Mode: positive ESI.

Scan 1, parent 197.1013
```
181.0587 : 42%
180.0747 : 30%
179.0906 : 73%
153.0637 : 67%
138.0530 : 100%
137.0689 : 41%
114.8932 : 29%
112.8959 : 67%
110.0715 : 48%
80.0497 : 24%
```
C6H14N4NaO2+; most likely C6H14N4O2 as [M+Na]+. No structure assigned. (p = 1.00). It comes off at 0.2 min.
Annotated peaks: 80.0497: C5H6N+ | 110.0715: C5H8N3+ (loss of CH6NNaO2) | 137.0689: C5H10N2NaO+ (loss of CH4N2O) | 138.0530: C5H9NNaO2+ (loss of CH5N3) | 153.0637: C5H10N2NaO2+ (loss of CH4N2) | 179.0906: C6H12N4NaO+ (loss of H2O) | 180.0747: C6H11N3NaO2+ (loss of NH3)
Candidates for C6H14N4O2 [M+Na]+, with the chance of each: Arginine, NC(N)=NCCCC(N)C(=O)O (48%) | other (52%)

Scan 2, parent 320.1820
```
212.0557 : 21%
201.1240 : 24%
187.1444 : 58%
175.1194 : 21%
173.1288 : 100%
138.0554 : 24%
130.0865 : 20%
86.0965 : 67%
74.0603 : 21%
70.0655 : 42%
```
C13H26N3O6+; most likely C13H25N3O6 as [M+H]+. No structure assigned. (p = 0.96). It comes off at 0.4 min.
Annotated peaks: 70.0655: C4H8N+ | 74.0603: C3H8NO+ | 86.0965: C5H12N+ | 130.0865: C6H12NO2+ | 138.0554: C7H8NO2+ | 173.1288: C8H17N2O2+ | 187.1444: C9H19N2O2+ | 201.1240: C9H17N2O3+

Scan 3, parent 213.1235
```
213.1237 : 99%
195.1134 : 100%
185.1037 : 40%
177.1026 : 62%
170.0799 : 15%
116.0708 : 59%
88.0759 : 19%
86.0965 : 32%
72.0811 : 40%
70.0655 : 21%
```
C10H17N2O3+; most likely C10H16N2O3 as [M+H]+. No structure assigned. (p = 0.98). It comes off at 0.5 min.
Annotated peaks: 70.0655: C4H8N+ | 72.0811: C4H10N+ | 86.0965: C5H12N+ | 88.0759: C4H10NO+ | 116.0708: C5H10NO2+ (loss of C5H7NO) | 177.1026: C10H13N2O+ (loss of 2 H2O) | 195.1134: C10H15N2O2+ (loss of H2O) | 213.1237: C10H17N2O3+ precursor
Candidates for C10H16N2O3 [M+H]+, with the chance of each: OCCc1cnc(CCO)c(CCO)n1 (in silico) (16%) | other (84%)

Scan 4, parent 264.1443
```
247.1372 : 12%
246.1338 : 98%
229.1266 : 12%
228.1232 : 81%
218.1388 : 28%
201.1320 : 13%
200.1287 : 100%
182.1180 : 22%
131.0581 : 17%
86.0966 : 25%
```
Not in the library, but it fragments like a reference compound (CC(C)CC(NC(C=O)C(O)C(O)C(O)CO)C(=O)O) offset by -30.0106 = -CH2O. So [M+H]+ of C11H21NO6. The formula is firmer than the structure. It comes off at 0.4 min.
Annotated peaks: 86.0966: C5H12N+ | 182.1180: C10H16NO2+ (loss of CH6O4) | 200.1287: C10H18NO3+ (loss of CH2O2 + H2O) | 218.1388: C10H20NO4+ (loss of CH2O2) | 228.1232: C11H18NO4+ (loss of 2 H2O) | 246.1338: C11H20NO5+ (loss of H2O)

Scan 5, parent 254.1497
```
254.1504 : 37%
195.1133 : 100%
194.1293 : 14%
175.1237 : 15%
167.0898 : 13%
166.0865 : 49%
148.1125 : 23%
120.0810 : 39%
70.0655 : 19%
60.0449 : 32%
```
Best ion formula, uncertain: C12H20N3O3+. (p = 0.52). It comes off at 0.8 min.
Annotated peaks: 60.0449: C2H6NO+ | 70.0655: C4H8N+ | 120.0810: C8H10N+ | 148.1125: C10H14N+ | 166.0865: C9H12NO2+ (loss of C3H8N2O) | 175.1237: C11H15N2+ (loss of CH5NO3) | 194.1293: C10H16N3O+ (loss of C2H4O2) | 195.1133: C10H15N2O2+ (loss of C2H5NO) | 254.1504: C12H20N3O3+ precursor

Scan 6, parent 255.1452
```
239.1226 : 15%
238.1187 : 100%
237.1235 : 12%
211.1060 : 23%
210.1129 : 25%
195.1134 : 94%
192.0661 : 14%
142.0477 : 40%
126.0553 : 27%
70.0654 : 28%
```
The ion is C11H19N4O3+. (p = 0.96). It comes off at 0.5 min.
Annotated peaks: 70.0654: C4H8N+ | 126.0553: C6H8NO2+ | 195.1134: C10H15N2O2+ (loss of CH4N2O) | 238.1187: C11H16N3O3+ (loss of NH3)

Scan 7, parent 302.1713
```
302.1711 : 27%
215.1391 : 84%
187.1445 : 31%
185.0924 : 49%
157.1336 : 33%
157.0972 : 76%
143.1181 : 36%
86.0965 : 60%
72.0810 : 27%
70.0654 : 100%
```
C13H24N3O5+; most likely C13H23N3O5 as [M+H]+. No structure assigned. (p = 0.98). It comes off at 0.5 min.
Annotated peaks: 70.0654: C4H8N+ | 72.0810: C4H10N+ | 86.0965: C5H12N+ | 143.1181: C7H15N2O+ | 157.0972: C7H13N2O2+ | 157.1336: C8H17N2O+ | 185.0924: C8H13N2O3+ | 187.1445: C9H19N2O2+ | 215.1391: C10H19N2O3+ (loss of C3H5NO2) | 302.1711: C13H24N3O5+ precursor
Candidates for C13H23N3O5 [M+H]+, with the chance of each: Ser-Pro-Val, CC(C)C(NC(=O)C1CCCN1C(=O)C(N)CO)C(=O)O (9%) | Pro-Ser-Val, CC(C)C(NC(=O)C(CO)NC(=O)C1CCCN1)C(=O)O (5%) | other (86%)

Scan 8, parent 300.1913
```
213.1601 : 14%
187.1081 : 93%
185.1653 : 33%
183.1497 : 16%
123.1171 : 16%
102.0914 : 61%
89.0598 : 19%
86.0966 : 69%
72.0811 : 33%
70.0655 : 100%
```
C14H26N3O4+; most likely C14H25N3O4 as [M+H]+. No structure assigned. (p = 0.98). It comes off at 0.8 min.
Annotated peaks: 70.0655: C4H8N+ | 72.0811: C4H10N+ | 86.0966: C5H12N+ | 102.0914: C5H12NO+ | 123.1171: C9H15+ | 183.1497: C10H19N2O+ | 185.1653: C10H21N2O+ | 187.1081: C8H15N2O3+ | 213.1601: C11H21N2O2+ (loss of C3H5NO2)
Candidates for C14H25N3O4 [M+H]+, with the chance of each: Ile-Pro-Ala, CCC(C)C(N)C(=O)N1CCCC1C(=O)NC(C)C(=O)O (17%) | Leu-Pro-Ala, CC(C)CC(N)C(=O)N1CCCC1C(=O)NC(C)C(=O)O (3%) | other (80%)

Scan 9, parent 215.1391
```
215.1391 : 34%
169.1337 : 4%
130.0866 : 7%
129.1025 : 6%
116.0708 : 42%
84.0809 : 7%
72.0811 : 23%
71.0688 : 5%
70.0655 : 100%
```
The ion is C10H19N2O3+. (p = 1.00). It comes off at 0.4 min.
Annotated peaks: 70.0655: C4H8N+ | 72.0811: C4H10N+ | 84.0809: C5H10N+ | 116.0708: C5H10NO2+ (loss of C5H9NO) | 129.1025: C6H13N2O+ (loss of C4H6O2) | 130.0866: C6H12NO2+ (loss of C4H7NO) | 215.1391: C10H19N2O3+ precursor

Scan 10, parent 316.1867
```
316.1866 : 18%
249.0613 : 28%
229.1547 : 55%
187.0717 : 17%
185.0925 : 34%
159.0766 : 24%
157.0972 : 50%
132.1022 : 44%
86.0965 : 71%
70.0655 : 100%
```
C14H26N3O5+; most likely C14H25N3O5 as [M+H]+. No structure assigned. (p = 0.97). It comes off at 1.0 min.
Annotated peaks: 70.0655: C4H8N+ | 86.0965: C5H12N+ | 132.1022: C6H14NO2+ | 157.0972: C7H13N2O2+ | 159.0766: C6H11N2O3+ | 185.0925: C8H13N2O3+ | 187.0717: C7H11N2O4+ | 229.1547: C11H21N2O3+ (loss of C3H5NO2) | 316.1866: C14H26N3O5+ precursor
Candidates for C14H25N3O5 [M+H]+, with the chance of each: Ser-Pro-Leu, CC(C)CC(NC(=O)C1CCCN1C(=O)C(N)CO)C(=O)O (12%) | Ser-Pro-Ile, CCC(C)C(NC(=O)C1CCCN1C(=O)C(N)CO)C(=O)O (6%) | other (82%)

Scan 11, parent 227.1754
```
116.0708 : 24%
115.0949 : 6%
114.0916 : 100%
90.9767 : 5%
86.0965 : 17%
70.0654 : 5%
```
The ion is C12H23N2O2+. (p = 0.96). It comes off at 1.0 min.
Annotated peaks: 70.0654: C4H8N+ | 86.0965: C5H12N+ | 114.0916: C6H12NO+ | 116.0708: C5H10NO2+

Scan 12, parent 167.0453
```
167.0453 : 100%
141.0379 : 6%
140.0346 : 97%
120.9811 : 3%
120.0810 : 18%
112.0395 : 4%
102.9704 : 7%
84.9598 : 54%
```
C7H7N2O3+; most likely C7H6N2O3 as [M+H]+. No structure assigned. (p = 0.99). It comes off at 0.8 min.
Annotated peaks: 112.0395: C5H6NO2+ (loss of C2HNO) | 140.0346: C6H6NO3+ (loss of HCN) | 167.0453: C7H7N2O3+ precursor
Candidates for C7H6N2O3 [M+H]+, with the chance of each: 6-carbamoylpyridine-2-carboxylic acid, NC(=O)c1cccc(C(=O)O)n1 (12%) | 2-carbamoylpyridine-4-carboxylic acid, NC(=O)c1cc(C(=O)O)ccn1 (8%) | other (80%)

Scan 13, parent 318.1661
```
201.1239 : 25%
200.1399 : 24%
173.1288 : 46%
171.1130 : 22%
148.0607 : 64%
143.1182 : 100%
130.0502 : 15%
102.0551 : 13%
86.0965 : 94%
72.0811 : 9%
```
C13H24N3O6+; most likely C13H23N3O6 as [M+H]+. No structure assigned. (p = 0.98). It comes off at 0.5 min.
Annotated peaks: 72.0811: C4H10N+ | 86.0965: C5H12N+ | 102.0551: C4H8NO2+ | 130.0502: C5H8NO3+ | 143.1182: C7H15N2O+ | 148.0607: C5H10NO4+ | 171.1130: C8H15N2O2+ | 173.1288: C8H17N2O2+ | 200.1399: C9H18N3O2+ | 201.1239: C9H17N2O3+

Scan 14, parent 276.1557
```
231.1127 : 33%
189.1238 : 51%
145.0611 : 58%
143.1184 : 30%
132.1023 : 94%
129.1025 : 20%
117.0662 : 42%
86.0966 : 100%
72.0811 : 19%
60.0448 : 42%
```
C11H22N3O5+; most likely C11H21N3O5 as [M+H]+. No structure assigned. Likely class: Carboxylic acids and derivatives. (p = 0.98). It comes off at 0.8 min.
Annotated peaks: 60.0448: C2H6NO+ | 72.0811: C4H10N+ | 86.0966: C5H12N+ | 117.0662: C4H9N2O2+ | 129.1025: C6H13N2O+ | 132.1023: C6H14NO2+ | 143.1184: C7H15N2O+ | 145.0611: C5H9N2O3+ | 189.1238: C8H17N2O3+ (loss of C3H5NO2)
Candidates for C11H21N3O5 [M+H]+, with the chance of each: Ser-Gly-Leu, CC(C)CC(NC(=O)CNC(=O)C(N)CO)C(=O)O (45%) | Ser-Gly-Ile, CCC(C)C(NC(=O)CNC(=O)C(N)CO)C(=O)O (5%) | other (50%)

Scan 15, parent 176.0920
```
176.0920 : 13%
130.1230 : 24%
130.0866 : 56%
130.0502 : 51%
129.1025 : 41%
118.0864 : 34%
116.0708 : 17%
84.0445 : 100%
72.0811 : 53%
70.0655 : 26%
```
C7H14NO4+; most likely C7H13NO4 as [M+H]+. No structure assigned. (p = 0.97). It comes off at 0.4 min.
Annotated peaks: 70.0655: C4H8N+ | 72.0811: C4H10N+ | 84.0445: C4H6NO+ (loss of C3H8O3) | 116.0708: C5H10NO2+ (loss of C2H4O2) | 118.0864: C5H12NO2+ (loss of C2H2O2) | 130.0502: C5H8NO3+ (loss of C2H6O) | 130.0866: C6H12NO2+ (loss of CH2O2) | 176.0920: C7H14NO4+ precursor
Candidates for C7H13NO4 [M+H]+, with the chance of each: Poly(gamma-ethyl L-glutamate), CCOC(=O)CCC(N)C(=O)O (48%) | other (52%)

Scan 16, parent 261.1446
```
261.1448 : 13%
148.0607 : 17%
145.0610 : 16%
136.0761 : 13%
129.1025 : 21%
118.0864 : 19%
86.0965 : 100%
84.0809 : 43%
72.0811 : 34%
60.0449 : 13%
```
Formula C11H20N2O5, ion [M+H]+. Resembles Leu-Glu (O=C(O)CCC(NC(=O)C(N)CC(C)C)C(=O)O) but not peak for peak; possibly an isomer. It comes off at 0.4 min.
Annotated peaks: 60.0449: C2H6NO+ | 72.0811: C4H10N+ | 84.0809: C5H10N+ | 86.0965: C5H12N+ | 118.0864: C5H12NO2+ | 129.1025: C6H13N2O+ | 136.0761: C8H10NO+ | 145.0610: C5H9N2O3+ | 148.0607: C5H10NO4+ | 261.1448: C11H21N2O5+ precursor

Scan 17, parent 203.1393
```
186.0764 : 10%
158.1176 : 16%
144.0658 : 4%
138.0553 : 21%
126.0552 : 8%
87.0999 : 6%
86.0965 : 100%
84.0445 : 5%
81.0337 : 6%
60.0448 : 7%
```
C9H19N2O3+; most likely C9H18N2O3 as [M+H]+. No structure assigned. (p = 0.95). It comes off at 0.4 min.
Annotated peaks: 60.0448: C2H6NO+ | 81.0337: C5H5O+ | 84.0445: C4H6NO+ | 86.0965: C5H12N+ | 126.0552: C6H8NO2+ (loss of C3H11NO) | 144.0658: C6H10NO3+ (loss of C3H9N) | 158.1176: C8H16NO2+ (loss of CH3NO)
Candidates for C9H18N2O3 [M+H]+, with the chance of each: Leu-ala, CC(C)CC(N)C(=O)NC(C)C(=O)O (21%) | H-ile-ala-oh, CCC(C)C(N)C(=O)NC(C)C(=O)O (6%) | other (73%)

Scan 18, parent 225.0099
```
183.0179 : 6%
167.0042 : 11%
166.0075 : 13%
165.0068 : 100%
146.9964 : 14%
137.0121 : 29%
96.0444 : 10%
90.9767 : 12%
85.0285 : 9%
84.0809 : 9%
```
C7H10KN2O2S+; most likely C7H10N2O2S as [M+K]+. No structure assigned. (p = 0.95). It comes off at 0.3 min.
Annotated peaks: 84.0809: C5H10N+ | 85.0285: C4H5O2+ | 96.0444: C5H6NO+ | 137.0121: C4H6KN2O+ (loss of C3H4OS) | 146.9964: C5H4KN2O+ (loss of C2H6OS) | 165.0068: C5H6KN2O2+ (loss of C2H4S) | 167.0042: C5H8KN2S+ (loss of C2H2O2)
Candidates for C7H10N2O2S [M+K]+, with the chance of each: Mafenide, NCc1ccc(S(N)(=O)=O)cc1 (32%) | 5-ethyl-5-methyl-2-sulfanylidene-1,3-diazinane-4,6-dione, CCC1(C)C(=O)NC(=S)NC1=O (3%) | other (65%)

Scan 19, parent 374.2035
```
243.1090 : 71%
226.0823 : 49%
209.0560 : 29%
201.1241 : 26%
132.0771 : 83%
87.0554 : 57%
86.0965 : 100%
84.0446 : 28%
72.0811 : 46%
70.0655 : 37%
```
C15H28N5O6+; most likely C15H27N5O6 as [M+H]+. No structure assigned. Likely class: Polypeptides. (p = 0.97). It comes off at 0.6 min.
Annotated peaks: 70.0655: C4H8N+ | 72.0811: C4H10N+ | 84.0446: C4H6NO+ | 86.0965: C5H12N+ | 87.0554: C3H7N2O+ | 132.0771: C4H10N3O2+ | 201.1241: C9H17N2O3+ | 226.0823: C9H12N3O4+ | 243.1090: C9H15N4O4+
Candidates for C15H27N5O6 [M+H]+, with the chance of each: Asn-Gln-Ile, CCC(C)C(NC(=O)C(CCC(N)=O)NC(=O)C(N)CC(N)=O)C(=O)O (9%) | Asn-Gln-Leu, CC(C)CC(NC(=O)C(CCC(N)=O)NC(=O)C(N)CC(N)=O)C(=O)O (7%) | other (84%)

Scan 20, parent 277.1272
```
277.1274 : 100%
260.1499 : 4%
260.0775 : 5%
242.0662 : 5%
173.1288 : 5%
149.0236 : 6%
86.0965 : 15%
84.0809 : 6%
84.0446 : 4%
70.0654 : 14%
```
The ion is C11H18N4NaO3+. Another ion of the same compound would help confirm this. (p = 0.94). It comes off at 0.5 min.
Annotated peaks: 70.0654: C4H8N+ | 84.0446: C4H6NO+ | 84.0809: C5H10N+ | 86.0965: C5H12N+ | 149.0236: C8H5O3+ | 173.1288: C8H17N2O2+ | 277.1274: C11H18N4NaO3+ precursor

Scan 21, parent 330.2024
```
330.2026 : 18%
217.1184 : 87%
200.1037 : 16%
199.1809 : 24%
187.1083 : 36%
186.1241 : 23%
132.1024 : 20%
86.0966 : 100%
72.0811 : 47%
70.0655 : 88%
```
C15H28N3O5+; most likely C15H27N3O5 as [M+H]+. No structure assigned. (p = 0.95). It comes off at 0.9 min.
Annotated peaks: 70.0655: C4H8N+ | 72.0811: C4H10N+ | 86.0966: C5H12N+ | 132.1024: C6H14NO2+ | 186.1241: C8H16N3O2+ | 187.1083: C8H15N2O3+ | 199.1809: C11H23N2O+ | 200.1037: C8H14N3O3+ | 217.1184: C9H17N2O4+ | 330.2026: C15H28N3O5+ precursor
Candidates for C15H27N3O5 [M+H]+, with the chance of each: Ile-Pro-Thr, CCC(C)C(N)C(=O)N1CCCC1C(=O)NC(C(=O)O)C(C)O (9%) | Leu-Pro-Thr, CC(C)CC(N)C(=O)N1CCCC1C(=O)NC(C(=O)O)C(C)O (6%) | other (85%)

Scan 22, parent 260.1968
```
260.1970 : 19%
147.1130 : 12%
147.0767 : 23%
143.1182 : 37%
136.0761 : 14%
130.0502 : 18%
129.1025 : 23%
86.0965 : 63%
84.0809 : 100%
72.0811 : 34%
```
C12H26N3O3+; most likely C12H25N3O3 as [M+H]+. No structure assigned. (p = 0.94). It comes off at 0.3 min.
Annotated peaks: 72.0811: C4H10N+ | 84.0809: C5H10N+ | 86.0965: C5H12N+ | 129.1025: C6H13N2O+ | 130.0502: C5H8NO3+ | 136.0761: C8H10NO+ | 143.1182: C7H15N2O+ | 147.0767: C5H11N2O3+ | 147.1130: C6H15N2O2+ | 260.1970: C12H26N3O3+ precursor
Candidates for C12H25N3O3 [M+H]+, with the chance of each: isoleucyl-lysine, CCC(C)C(N)C(=O)NC(CCCCN)C(=O)O (17%) | leucyllysine, CC(C)CC(N)C(=O)NC(CCCCN)C(=O)O (10%) | H-Lys-Leu-OH, CC(C)CC(NC(=O)C(N)CCCCN)C(=O)O (4%) | Lysyl-Isoleucine, CCC(C)C(NC(=O)C(N)CCCCN)C(=O)O (4%) | other (65%)

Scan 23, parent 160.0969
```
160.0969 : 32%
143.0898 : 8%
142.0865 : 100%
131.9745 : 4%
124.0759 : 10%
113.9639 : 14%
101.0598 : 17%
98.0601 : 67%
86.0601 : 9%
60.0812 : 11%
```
C7H14NO3+; most likely C7H13NO3 as [M+H]+. No structure assigned. (p = 1.00). It comes off at 0.4 min.
Annotated peaks: 60.0812: C3H10N+ | 86.0601: C4H8NO+ (loss of C3H6O2) | 98.0601: C5H8NO+ (loss of C2H6O2) | 101.0598: C5H9O2+ (loss of C2H5NO) | 124.0759: C7H10NO+ (loss of 2 H2O) | 142.0865: C7H12NO2+ (loss of H2O) | 160.0969: C7H14NO3+ precursor
Candidates for C7H13NO3 [M+H]+, with the chance of each: 1-(2,3-dihydroxypropyl)pyrrolidin-2-one, O=C1CCCN1CC(O)CO (in silico) (19%) | other (81%)

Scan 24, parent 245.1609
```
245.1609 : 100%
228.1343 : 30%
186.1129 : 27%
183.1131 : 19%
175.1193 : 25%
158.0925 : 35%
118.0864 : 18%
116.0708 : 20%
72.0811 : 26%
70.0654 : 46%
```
[M+H]+ of C10H20N4O3. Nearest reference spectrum C4:0 N-Acyl Arginine, CCCC(=O)NC(CCCN=C(N)N)C(=O)O; the fit is partial, so an isomer is as likely. It comes off at 0.4 min.
Annotated peaks: 70.0654: C4H8N+ | 72.0811: C4H10N+ | 116.0708: C5H10NO2+ | 158.0925: C6H12N3O2+ (loss of C4H9NO) | 175.1193: C6H15N4O2+ (loss of C4H6O) | 186.1129: C9H16NO3+ (loss of CH5N3) | 228.1343: C10H18N3O3+ (loss of NH3) | 245.1609: C10H21N4O3+ precursor

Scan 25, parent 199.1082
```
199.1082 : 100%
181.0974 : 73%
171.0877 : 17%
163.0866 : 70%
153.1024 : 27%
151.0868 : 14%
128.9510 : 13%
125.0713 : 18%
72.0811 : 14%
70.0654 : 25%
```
C9H15N2O3+; most likely C9H14N2O3 as [M+H]+. No structure assigned. (p = 0.89). It comes off at 0.4 min.
Annotated peaks: 70.0654: C4H8N+ | 72.0811: C4H10N+ | 125.0713: C6H9N2O+ (loss of C3H6O2) | 151.0868: C8H11N2O+ (loss of CH4O2) | 153.1024: C8H13N2O+ (loss of CH2O2) | 163.0866: C9H11N2O+ (loss of 2 H2O) | 181.0974: C9H13N2O2+ (loss of H2O) | 199.1082: C9H15N2O3+ precursor
Candidates for C9H14N2O3 [M+H]+, with the chance of each: 2-Methyl-3-(2',3',4'-trihydroxybutyl)pyrazine, Cc1nccnc1CC(O)C(O)CO (8%) | 4-(6-methylpyrazin-2-yl)butane-1,2,3-triol, Cc1cncc(CC(O)C(O)CO)n1 (4%) | other (88%)

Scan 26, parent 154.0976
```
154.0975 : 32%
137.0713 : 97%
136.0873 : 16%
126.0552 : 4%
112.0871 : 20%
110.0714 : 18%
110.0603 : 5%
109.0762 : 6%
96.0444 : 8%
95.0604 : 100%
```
N-Acetylhistamine, CC(=O)NCCc1c[nH]cn1; C7H11N3O, [M+H]+. No standard was run. (p = 0.90). It comes off at 0.3 min.
Annotated peaks: 95.0604: C5H7N2+ (*CCc1c[nH]cn1) | 96.0444: C5H6NO+ (loss of C2H6N2) | 109.0762: C6H9N2+ (loss of CH3NO) | 110.0603: C6H8NO+ (loss of CH4N2) | 110.0714: C5H8N3+ (loss of C2H4O) | 112.0871: C5H10N3+ (loss of C2H2O) | 136.0873: C7H10N3+ (loss of H2O) | 137.0713: C7H9N2O+ (loss of NH3) | 154.0975: C7H12N3O+ precursor
Candidates for C7H11N3O [M+H]+, with the chance of each: N-Acetylhistamine, CC(=O)NCCc1c[nH]cn1 (90%) | other (10%)

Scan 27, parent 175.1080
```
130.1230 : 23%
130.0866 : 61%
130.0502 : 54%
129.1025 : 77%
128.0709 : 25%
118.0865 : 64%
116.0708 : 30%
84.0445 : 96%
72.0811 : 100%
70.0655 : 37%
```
C7H15N2O3+; most likely C7H14N2O3 as [M+H]+. No structure assigned. Likely class: Carboxylic acids and derivatives. (p = 0.91). It comes off at 0.4 min.
Annotated peaks: 70.0655: C4H8N+ | 72.0811: C4H10N+ | 84.0445: C4H6NO+ (loss of C3H9NO2) | 116.0708: C5H10NO2+ (loss of C2H5NO) | 118.0865: C5H12NO2+ (loss of C2H3NO) | 128.0709: C6H10NO2+ (loss of CH5NO) | 129.1025: C6H13N2O+ (loss of CH2O2) | 130.0502: C5H8NO3+ (loss of C2H7N) | 130.0866: C6H12NO2+ (loss of CH3NO)

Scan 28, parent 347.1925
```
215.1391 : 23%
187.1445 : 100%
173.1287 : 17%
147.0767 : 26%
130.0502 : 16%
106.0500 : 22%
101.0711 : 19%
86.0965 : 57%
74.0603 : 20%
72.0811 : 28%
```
C14H27N4O6+; most likely C14H26N4O6 as [M+H]+. No structure assigned. (p = 0.98). It comes off at 0.4 min.
Annotated peaks: 72.0811: C4H10N+ | 74.0603: C3H8NO+ | 86.0965: C5H12N+ | 101.0711: C4H9N2O+ | 106.0500: C3H8NO3+ | 130.0502: C5H8NO3+ | 147.0767: C5H11N2O3+ | 173.1287: C8H17N2O2+ | 187.1445: C9H19N2O2+ | 215.1391: C10H19N2O3+

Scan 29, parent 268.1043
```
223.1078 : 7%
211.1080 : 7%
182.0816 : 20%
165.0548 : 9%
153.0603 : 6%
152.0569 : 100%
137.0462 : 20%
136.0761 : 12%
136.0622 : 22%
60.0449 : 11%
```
C10H14N5O4+; most likely C10H13N5O4 as [M+H]+. No structure assigned. (p = 0.94). It comes off at 0.4 min.
Annotated peaks: 60.0449: C2H6NO+ | 136.0622: C5H6N5+ | 136.0761: C8H10NO+ | 137.0462: C5H5N4O+ | 152.0569: C5H6N5O+
Candidates for C10H13N5O4 [M+H]+, with the chance of each: 2'-Deoxyguanosine, N=c1nc(O)c2ncn(C3CC(O)C(CO)O3)c2[nH]1 (14%) | other (86%)

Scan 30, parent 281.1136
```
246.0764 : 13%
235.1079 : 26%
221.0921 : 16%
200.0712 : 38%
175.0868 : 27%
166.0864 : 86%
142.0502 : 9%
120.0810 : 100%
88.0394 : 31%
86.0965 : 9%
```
Formula C13H16N2O5, ion [M+H]+. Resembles Asp-Phe (NC(CC(=O)O)C(O)=NC(Cc1ccccc1)C(=O)O) but not peak for peak; possibly an isomer. It comes off at 1.1 min.
Annotated peaks: 88.0394: C3H6NO2+ | 120.0810: C8H10N+ | 166.0864: C9H12NO2+ | 175.0868: C10H11N2O+ | 200.0712: C12H10NO2+ (loss of CH7NO3) | 221.0921: C11H13N2O3+ (loss of C2H4O2) | 235.1079: C12H15N2O3+ (loss of CH2O2) | 246.0764: C13H12NO4+ (loss of H2O + NH3)

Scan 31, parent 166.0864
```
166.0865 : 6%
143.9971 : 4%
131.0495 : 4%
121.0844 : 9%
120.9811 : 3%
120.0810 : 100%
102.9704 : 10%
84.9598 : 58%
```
C9H12NO2+; most likely C9H11NO2 as [M+H]+. No structure assigned. (p = 0.98). It comes off at 0.7 min.
Annotated peaks: 120.0810: C8H10N+ (loss of CH2O2) | 166.0865: C9H12NO2+ precursor
Candidates for C9H11NO2 [M+H]+, with the chance of each: Phenylalanine, NC(Cc1ccccc1)C(=O)O (42%) | other (58%)

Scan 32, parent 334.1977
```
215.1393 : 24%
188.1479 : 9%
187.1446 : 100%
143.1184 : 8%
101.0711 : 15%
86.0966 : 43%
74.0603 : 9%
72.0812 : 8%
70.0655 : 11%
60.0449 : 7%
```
C14H28N3O6+; most likely C14H27N3O6 as [M+H]+. No structure assigned. (p = 0.96). It comes off at 0.5 min.
Annotated peaks: 60.0449: C2H6NO+ | 70.0655: C4H8N+ | 72.0812: C4H10N+ | 74.0603: C3H8NO+ | 86.0966: C5H12N+ | 101.0711: C4H9N2O+ | 143.1184: C7H15N2O+ | 187.1446: C9H19N2O2+ | 215.1393: C10H19N2O3+
Candidates for C14H27N3O6 [M+H]+, with the chance of each: Thr-Leu-Thr, CC(C)CC(NC(=O)C(N)C(C)O)C(=O)NC(C(=O)O)C(C)O (19%) | Thr-Ile-Thr, CCC(C)C(NC(=O)C(N)C(C)O)C(=O)NC(C(=O)O)C(C)O (11%) | other (70%)

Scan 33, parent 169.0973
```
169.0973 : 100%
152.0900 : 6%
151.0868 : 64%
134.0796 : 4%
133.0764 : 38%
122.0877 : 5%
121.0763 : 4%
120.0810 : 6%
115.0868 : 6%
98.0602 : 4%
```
C8H13N2O2+; most likely C8H12N2O2 as [M+H]+. No structure assigned. (p = 0.96). It comes off at 0.5 min.
Annotated peaks: 98.0602: C5H8NO+ (loss of C3H5NO) | 115.0868: C5H11N2O+ (loss of C3H2O) | 121.0763: C7H9N2+ (loss of CH4O2) | 133.0764: C8H9N2+ (loss of 2 H2O) | 151.0868: C8H11N2O+ (loss of H2O) | 169.0973: C8H13N2O2+ precursor
Candidates for C8H12N2O2 [M+H]+, with the chance of each: 2-[5-(2-hydroxyethyl)pyrazin-2-yl]ethanol, OCCc1cnc(CCO)cn1 (30%) | 2-[3-(2-hydroxyethyl)pyrazin-2-yl]ethanol, OCCc1nccnc1CCO (11%) | other (59%)

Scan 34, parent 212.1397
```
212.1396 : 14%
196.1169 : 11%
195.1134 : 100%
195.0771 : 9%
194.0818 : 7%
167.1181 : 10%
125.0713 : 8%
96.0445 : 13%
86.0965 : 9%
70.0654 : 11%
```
The ion is C10H18N3O2+. (p = 0.99). It comes off at 0.3 min.
Annotated peaks: 70.0654: C4H8N+ | 86.0965: C5H12N+ | 96.0445: C5H6NO+ | 125.0713: C6H9N2O+ (loss of C4H9NO) | 167.1181: C9H15N2O+ (loss of CH3NO) | 195.1134: C10H15N2O2+ (loss of NH3) | 212.1396: C10H18N3O2+ precursor
Candidates, with the chance of each: O=C1C2CCCN2C(=O)C2CCCN12 as [M+NH4]+ (17%) | NCCCC1NC(=O)C2CCCN2C1=O as [M+H]+ (4%) | other (79%)

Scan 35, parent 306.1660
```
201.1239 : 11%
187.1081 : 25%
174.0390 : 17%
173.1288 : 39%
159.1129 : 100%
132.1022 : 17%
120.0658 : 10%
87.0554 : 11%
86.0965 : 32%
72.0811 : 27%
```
C12H24N3O6+; most likely C12H23N3O6 as [M+H]+. No structure assigned. (p = 0.95). It comes off at 0.4 min.
Annotated peaks: 72.0811: C4H10N+ | 86.0965: C5H12N+ | 87.0554: C3H7N2O+ | 120.0658: C4H10NO3+ | 132.1022: C6H14NO2+ | 159.1129: C7H15N2O2+ | 173.1288: C8H17N2O2+ | 174.0390: C6H8NO5+ | 187.1081: C8H15N2O3+ | 201.1239: C9H17N2O3+

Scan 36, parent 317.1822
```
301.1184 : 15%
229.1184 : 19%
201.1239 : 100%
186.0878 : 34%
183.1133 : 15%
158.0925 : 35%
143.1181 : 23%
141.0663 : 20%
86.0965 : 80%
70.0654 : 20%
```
C13H25N4O5+; most likely C13H24N4O5 as [M+H]+. No structure assigned. (p = 0.91). It comes off at 0.6 min.
Annotated peaks: 70.0654: C4H8N+ | 86.0965: C5H12N+ | 141.0663: C6H9N2O2+ | 143.1181: C7H15N2O+ | 158.0925: C6H12N3O2+ | 183.1133: C9H15N2O2+ | 186.0878: C7H12N3O3+ | 201.1239: C9H17N2O3+ | 229.1184: C10H17N2O4+ (loss of C3H8N2O)

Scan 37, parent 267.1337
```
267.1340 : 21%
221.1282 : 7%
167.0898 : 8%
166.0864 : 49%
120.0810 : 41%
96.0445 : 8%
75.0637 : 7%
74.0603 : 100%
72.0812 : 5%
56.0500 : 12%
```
Putatively H-Thr-Phe-OH (C13H18N2O4, [M+H]+): CC(O)C(N)C(=O)NC(Cc1ccccc1)C(=O)O. It comes off at 1.0 min.
Annotated peaks: 56.0500: C3H6N+ | 72.0812: C4H10N+ | 74.0603: C3H8NO+ | 120.0810: C8H10N+ phenylalanine immonium | 166.0864: C9H12NO2+ (*NC(Cc1ccccc1)C(=O)O) | 221.1282: C12H17N2O2+ (loss of CH2O2) | 267.1340: C13H19N2O4+ precursor

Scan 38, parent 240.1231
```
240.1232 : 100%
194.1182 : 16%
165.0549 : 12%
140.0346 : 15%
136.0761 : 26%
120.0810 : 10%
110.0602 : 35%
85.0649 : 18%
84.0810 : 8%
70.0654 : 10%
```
C12H18NO4+; most likely C12H17NO4 as [M+H]+. No structure assigned. (p = 0.86). It comes off at 0.4 min.
Annotated peaks: 70.0654: C4H8N+ | 84.0810: C5H10N+ | 85.0649: C5H9O+ | 110.0602: C6H8NO+ | 120.0810: C8H10N+ | 136.0761: C8H10NO+ | 140.0346: C6H6NO3+ | 165.0549: C9H9O3+ (loss of C3H9NO) | 194.1182: C11H16NO2+ (loss of CH2O2) | 240.1232: C12H18NO4+ precursor
Candidates for C12H17NO4 [M+H]+, with the chance of each: CC(CO)NC(Cc1ccc(O)cc1)C(=O)O (20%) | other (80%)

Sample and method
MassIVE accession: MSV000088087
